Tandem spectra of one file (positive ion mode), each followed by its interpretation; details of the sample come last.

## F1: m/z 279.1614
  149.025=100 C8H5O3+ (C8H18O lost)
  121.033=25
  150.028=10
  95.088=9
  93.034=8 C6H5O+ (C10H18O3 lost)
  79.063=5
  81.069=5 C6H9+ (C10H14O4 lost)
  130.083=4
  119.081=4
  219.212=4
  164.120=3
  172.001=3
  111.080=3
  123.033=3
  150.888=3
  106.072=3
  93.072=2
  111.045=2
Interpretation: Likely formula C16H22O4 ([M+H]+, ion C16H23O4+). (p = 1.00). tR 3.3 min.

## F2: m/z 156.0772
  156.078=100 precursor
  141.053=41
  113.057=32
  84.032=30
  124.050=29 C5H6N3O+ (CH4O lost)
  81.046=22 C4H5N2+ (C2H5NO2 lost)
  92.049=21
  83.047=21
  109.067=21
  104.055=16
  85.063=12
  114.043=12
  99.054=12 C4H7N2O+ (C2H3NO lost)
  86.004=11
  97.068=10
  92.947=10
  93.071=10
  138.064=9
Interpretation: Likely formula C6H9N3O2 ([M+H]+, ion C6H10N3O2+). (p = 0.95). tR 2.5 min.
Candidates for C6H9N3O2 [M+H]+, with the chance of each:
  0.36 4-Amino-2,6-dimethoxypyrimidine, COc1cc(N)nc(OC)n1
  0.05 4-amino-6-methoxy-1-methylpyrimidin-2-one, COc1cc(N)nc(=O)n1C
  0.04 COc1cn(C)c(=O)nc1N (in silico)
  0.55 none of these

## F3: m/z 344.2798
  85.028=100 C4H5O2+
  171.015=23
  344.280=18 precursor
  155.021=15
  117.035=14 C8H5O+
  86.034=13
  95.086=10 C7H11+
  79.019=9 C5H3O+
  217.193=8
  81.070=7 C6H9+
  172.015=7
  84.081=6 C5H10N+
  107.084=6
  172.992=6
  137.011=5
  99.023=5
  209.158=5
  91.055=5 C7H7+
Interpretation: The ion is C19H38NO4+. Class: Fatty Acyls. (p = 1.00). tR 2.7 min.

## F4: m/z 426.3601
  85.029=100 C4H5O2+
  426.359=24 precursor
  123.083=13
  144.101=10 C7H14NO2+
  79.052=7
  84.081=7 C5H10N+
  95.085=6 C7H11+
  83.087=6
  86.031=5
  81.069=5
  93.069=5 C7H9+
  97.065=5 C6H9O+
  184.072=4
  109.102=4
  141.091=4
  243.288=3
  314.154=3
  380.203=3
Interpretation: The ion is C25H48NO4+. (p = 0.90). tR 3.1 min.

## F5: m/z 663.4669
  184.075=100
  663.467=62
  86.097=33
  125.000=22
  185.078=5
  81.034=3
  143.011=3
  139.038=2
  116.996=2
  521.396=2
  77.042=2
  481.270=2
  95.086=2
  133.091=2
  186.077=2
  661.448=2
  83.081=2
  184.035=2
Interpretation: Not annotated. tR 3.5 min.

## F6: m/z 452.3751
  85.029=100 C4H5O2+
  144.103=28 C7H14NO2+
  452.379=20 precursor
  184.076=13
  95.084=11 C7H11+
  84.081=9 C5H10N+
  149.134=9
  449.293=7
  91.054=7 C7H7+
  81.072=7
  147.115=6
  182.066=6
  450.368=6
  104.103=6
  119.088=6
  123.078=6
  129.076=6
  109.102=5 C8H13+
Interpretation: The ion is C27H50NO4+. (p = 0.94). tR 3.2 min.

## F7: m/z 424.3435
  85.028=100 C4H5O2+
  424.344=24 precursor
  144.102=16 C7H14NO2+
  123.083=10
  119.086=8 C9H11+
  84.080=8 C5H10N+
  93.068=7
  91.052=6
  109.068=6
  111.044=5 C6H7O2+
  81.072=5
  331.029=5
  80.061=4
  114.067=4
  205.994=4
  95.086=4 C7H11+
  125.096=4 C8H13O+
  179.146=4
Interpretation: The ion is C25H46NO4+. (p = 0.98). tR 3.0 min.

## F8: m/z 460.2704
  119.085=100 C9H11+
  107.085=56 C8H11+
  135.082=24 C9H11O+
  91.056=22 C7H7+
  120.092=10
  81.072=10
  119.061=10
  108.089=9
  79.055=9 C6H7+
  111.081=8 C7H11O+
  85.028=7 C4H5O2+
  117.067=7
  99.044=6 C5H7O2+
  133.078=6
  83.051=6 C5H7O+
  105.046=6
  97.066=5
  281.138=5 C15H21O5+ (C11H17NO lost)
Interpretation: The ion is C26H38NO6+. (p = 0.90). tR 2.8 min.

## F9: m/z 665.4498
  184.075=100
  86.097=29 C5H12N+
  125.001=26
  185.077=5
  81.033=1
  98.986=1
  186.079=1
  104.106=1
  143.011=1
  87.099=1
Interpretation: The ion is C33H66N2O9P+. (p = 0.97). tR 3.3 min.

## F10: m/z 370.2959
  85.028=100 C4H5O2+
  370.298=31 precursor
  123.081=16 C8H11O+
  79.055=10 C6H7+
  107.087=9 C8H11+
  91.053=8
  95.085=6 C7H11+
  81.070=5 C6H9+
  105.067=5
  124.084=4
  97.061=4
  109.068=4
  356.213=4
  184.953=4
  121.101=4
  137.097=3
  135.117=3
  183.122=3
Interpretation: The ion is C21H40NO4+. (p = 0.98). tR 2.7 min.

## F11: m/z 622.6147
  264.271=100 C18H34N+
  265.273=24
  82.065=19 C5H8N+
  282.284=14
  252.270=12 C17H34N+
  604.608=10 C40H78NO2+ (H2O lost)
  262.255=8 C18H32N+
  81.068=6
  184.074=5
  96.081=5 C6H10N+
  605.611=5
  79.055=4 C6H7+
  253.273=4
  95.085=4
  93.070=4
  492.555=3
  250.256=3
  282.319=3
Interpretation: Likely formula C40H79NO3 ([M+H]+, ion C40H80NO3+). (p = 0.97). tR 7.2 min.

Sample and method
Species: Mus musculus
Mass spectrometer: maXis
Health: chronic Trypanosoma cruzi infection (Chagas disease)
Material: heart tissue
Title: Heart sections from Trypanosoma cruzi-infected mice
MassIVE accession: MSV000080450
